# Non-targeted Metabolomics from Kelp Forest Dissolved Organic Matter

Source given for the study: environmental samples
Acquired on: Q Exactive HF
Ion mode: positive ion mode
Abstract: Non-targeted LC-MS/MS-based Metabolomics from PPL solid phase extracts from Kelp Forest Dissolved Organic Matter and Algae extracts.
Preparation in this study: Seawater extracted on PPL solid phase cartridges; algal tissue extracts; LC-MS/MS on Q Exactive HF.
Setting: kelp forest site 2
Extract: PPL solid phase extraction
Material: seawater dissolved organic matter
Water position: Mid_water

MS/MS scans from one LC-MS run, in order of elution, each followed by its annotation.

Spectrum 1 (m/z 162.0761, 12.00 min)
70.0657: 111 C4H8N+
73.0290: 1000 C3H5O2+
116.0709: 333 C5H10NO2+
144.0658: 15
162.0760: 50 C6H12NO4+ precursor
Assignment: Composition C6H12NO4+; not identified further. (p = 0.99)

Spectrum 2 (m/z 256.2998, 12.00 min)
57.0705: 132 C4H9+
58.0658: 41 C3H8N+
60.0816: 52 C3H10N+
62.9825: 35
71.0861: 144 C5H11+
72.0816: 39 C4H10N+
80.9484: 70
85.9985: 27
129.9881: 50
142.9455: 32
144.1741: 138 C9H22N+
237.1362: 28
256.2999: 1000 C17H38N+ precursor
Assignment: Composition C17H38N+; not identified further. (p = 1.00)

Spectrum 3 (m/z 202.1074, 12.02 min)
73.0290: 1000 C3H5O2+
84.0812: 34
120.0559: 15
130.0864: 475 C6H12NO2+
156.1022: 25
161.0823: 65 C7H13O4+
202.1075: 464 C9H16NO4+ precursor
Assignment: Composition C9H16NO4+; not identified further. (p = 0.99)

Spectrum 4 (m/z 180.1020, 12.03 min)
73.0290: 958 C3H5O2+
106.9160: 35
108.0811: 1000 C7H10N+
124.0874: 39
134.0968: 71 C9H12N+
138.1019: 72
180.1017: 676 C10H14NO2+ precursor
Assignment: Composition C10H14NO2+; not identified further. (p = 1.00)

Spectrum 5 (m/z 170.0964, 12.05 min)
86.9053: 9
92.0500: 152 C6H6N+
93.0577: 140 C6H7N+•
114.1280: 42
123.9921: 9
170.0964: 1000 C12H12N+ precursor
Assignment: Composition C12H12N+; not identified further. (p = 1.00)

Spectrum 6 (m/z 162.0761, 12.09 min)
70.0658: 112 C4H8N+
73.0290: 1000 C3H5O2+
116.0709: 358 C5H10NO2+
121.0634: 11
144.0657: 19
162.0763: 50 C6H12NO4+ precursor
Assignment: Composition C6H12NO4+; not identified further. (p = 0.99)

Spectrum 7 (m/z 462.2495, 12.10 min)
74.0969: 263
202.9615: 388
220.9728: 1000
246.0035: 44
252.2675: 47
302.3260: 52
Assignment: Not annotated.

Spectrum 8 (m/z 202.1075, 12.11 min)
73.0290: 1000 C3H5O2+
84.0813: 30
120.0560: 14
130.0864: 465 C6H12NO2+
156.1023: 23
161.0822: 61 C7H13O4+
202.1074: 455 C9H16NO4+ precursor
Assignment: Composition C9H16NO4+; not identified further. Likely class: Carboxylic acids and derivatives. (p = 0.99)

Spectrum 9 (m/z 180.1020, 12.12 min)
52.9516: 36
73.0290: 940 C3H5O2+
97.0760: 42
104.9699: 40
108.0811: 1000 C7H10N+
124.0869: 65
134.0969: 80 C9H12N+
138.1027: 91
139.9447: 41
180.1017: 661 C10H14NO2+ precursor
Assignment: Composition C10H14NO2+; not identified further. (p = 1.00)

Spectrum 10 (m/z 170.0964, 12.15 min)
55.0550: 8 C4H7+
92.0500: 107 C6H6N+
93.0579: 121 C6H7N+•
114.1279: 40
124.0872: 8
155.0728: 9
170.0965: 1000 C12H12N+ precursor
Assignment: Composition C12H12N+; not identified further. (p = 1.00)

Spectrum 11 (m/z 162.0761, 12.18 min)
70.0658: 103 C4H8N+
73.0290: 1000 C3H5O2+
106.0652: 13
116.0709: 371 C5H10NO2+
121.0632: 13
144.0660: 19
162.0762: 55 C6H12NO4+ precursor
Assignment: Composition C6H12NO4+; not identified further. (p = 0.99)

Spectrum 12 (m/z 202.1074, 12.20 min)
73.0290: 1000 C3H5O2+
84.0814: 22
130.0864: 441 C6H12NO2+
156.1017: 23
161.0826: 33
202.1074: 429 C9H16NO4+ precursor
Assignment: Composition C9H16NO4+; not identified further. (p = 0.99)

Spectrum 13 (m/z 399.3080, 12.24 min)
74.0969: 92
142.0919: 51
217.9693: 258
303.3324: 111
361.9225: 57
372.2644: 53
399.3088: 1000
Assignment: Unassigned.

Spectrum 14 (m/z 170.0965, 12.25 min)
92.0500: 158 C6H6N+
93.0577: 133 C6H7N+•
114.1200: 10
114.1282: 51
153.0698: 12 C12H9+
170.0964: 1000 C12H12N+ precursor
Assignment: Composition C12H12N+; not identified further. (p = 1.00)

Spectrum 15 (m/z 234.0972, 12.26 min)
58.0467: 22
73.0290: 1000 C3H5O2+
116.0706: 43 C5H10NO2+
188.0921: 232 C8H14NO4+
216.9998: 182
234.0977: 45 C9H16NO6+ precursor
Assignment: Likely formula C9H15NO6 ([M+H]+, ion C9H16NO6+). (p = 0.81)

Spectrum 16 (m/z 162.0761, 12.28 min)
70.0658: 115 C4H8N+
73.0290: 1000 C3H5O2+
116.0709: 343 C5H10NO2+
144.0658: 18
162.0760: 45 C6H12NO4+ precursor
Assignment: Composition C6H12NO4+; not identified further. (p = 0.99)

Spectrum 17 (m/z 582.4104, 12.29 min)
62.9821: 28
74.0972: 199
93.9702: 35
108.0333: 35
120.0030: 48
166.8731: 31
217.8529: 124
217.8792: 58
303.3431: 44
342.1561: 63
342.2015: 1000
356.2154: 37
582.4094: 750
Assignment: No confident match or formula.

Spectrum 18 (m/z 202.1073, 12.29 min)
73.0290: 1000 C3H5O2+
84.0813: 32
130.0864: 447 C6H12NO2+
156.1021: 21
202.1074: 436 C9H16NO4+ precursor
Assignment: Composition C9H16NO4+; not identified further. (p = 0.99)

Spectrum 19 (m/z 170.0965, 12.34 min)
74.9051: 8
92.0499: 118 C6H6N+
93.0578: 118 C6H7N+•
114.1281: 48
153.0701: 10 C12H9+
170.0965: 1000 C12H12N+ precursor
Assignment: Composition C12H12N+; not identified further. (p = 1.00)

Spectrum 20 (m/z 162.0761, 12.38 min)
70.0658: 112 C4H8N+
73.0290: 1000 C3H5O2+
116.0709: 354 C5H10NO2+
144.0656: 21
162.0763: 48 C6H12NO4+ precursor
Assignment: Composition C6H12NO4+; not identified further. (p = 0.99)

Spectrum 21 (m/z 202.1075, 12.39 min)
73.0290: 1000 C3H5O2+
84.0814: 31
130.0864: 500 C6H12NO2+
156.1020: 26
161.0828: 13
202.1075: 485 C9H16NO4+ precursor
Assignment: Composition C9H16NO4+; not identified further. Likely class: Carboxylic acids and derivatives. (p = 0.99)

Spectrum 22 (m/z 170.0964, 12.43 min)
92.0499: 135 C6H6N+
93.0578: 111 C6H7N+•
114.1280: 32
149.9783: 7
153.0697: 12 C12H9+
162.0387: 7
170.0965: 1000 C12H12N+ precursor
Assignment: Composition C12H12N+; not identified further. (p = 1.00)

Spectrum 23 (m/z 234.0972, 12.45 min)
73.0290: 1000 C3H5O2+
116.0710: 55 C5H10NO2+
188.0921: 284 C8H14NO4+
234.0960: 80 C9H16NO6+ precursor
Assignment: Composition C9H16NO6+; not identified further. Likely class: Carboxylic acids and derivatives. (p = 0.99).
Candidates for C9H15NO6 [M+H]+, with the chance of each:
- 2-[bis(2-formyloxyethyl)amino]ethyl formate, O=COCCN(CCOC=O)CCOC=O (0.42)
- 3-[bis(2-formyloxyethyl)amino]propanoic acid, O=COCCN(CCOC=O)CCC(=O)O (0.05)
- 3-[bis(2-carboxyethyl)amino]propanoic acid, O=C(O)CCN(CCC(=O)O)CCC(=O)O (0.04)
- not listed (0.49)

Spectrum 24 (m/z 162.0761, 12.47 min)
70.0658: 116 C4H8N+
73.0290: 1000 C3H5O2+
116.0709: 355 C5H10NO2+
144.0657: 16
162.0761: 47 C6H12NO4+ precursor
Assignment: Composition C6H12NO4+; not identified further. (p = 0.99)

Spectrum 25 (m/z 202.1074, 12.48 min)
73.0290: 1000 C3H5O2+
84.0813: 28
130.0864: 467 C6H12NO2+
156.1020: 26
161.0823: 25
202.1074: 464 C9H16NO4+ precursor
Assignment: Composition C9H16NO4+; not identified further. Likely class: Carboxylic acids and derivatives. (p = 0.99)

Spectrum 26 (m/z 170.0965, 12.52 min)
92.0500: 128 C6H6N+
93.0578: 119 C6H7N+•
114.1281: 34
118.9723: 8
153.0701: 12 C12H9+
170.0965: 1000 C12H12N+ precursor
Assignment: Composition C12H12N+; not identified further. (p = 1.00)

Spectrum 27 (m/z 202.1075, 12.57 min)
73.0290: 1000 C3H5O2+
84.0812: 37
130.0864: 491 C6H12NO2+
156.1023: 29
161.0820: 23
202.1074: 511 C9H16NO4+ precursor
Assignment: Composition C9H16NO4+; not identified further. (p = 0.99)

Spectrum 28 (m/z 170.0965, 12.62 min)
92.0500: 122 C6H6N+
93.0577: 134 C6H7N+•
114.1280: 38
153.0697: 8 C12H9+
170.0965: 1000 C12H12N+ precursor
Assignment: Composition C12H12N+; not identified further. (p = 1.00)

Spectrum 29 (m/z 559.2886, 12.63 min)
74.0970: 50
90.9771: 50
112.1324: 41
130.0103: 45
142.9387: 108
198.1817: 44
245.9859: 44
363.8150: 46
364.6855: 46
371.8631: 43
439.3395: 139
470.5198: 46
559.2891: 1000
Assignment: Not annotated.
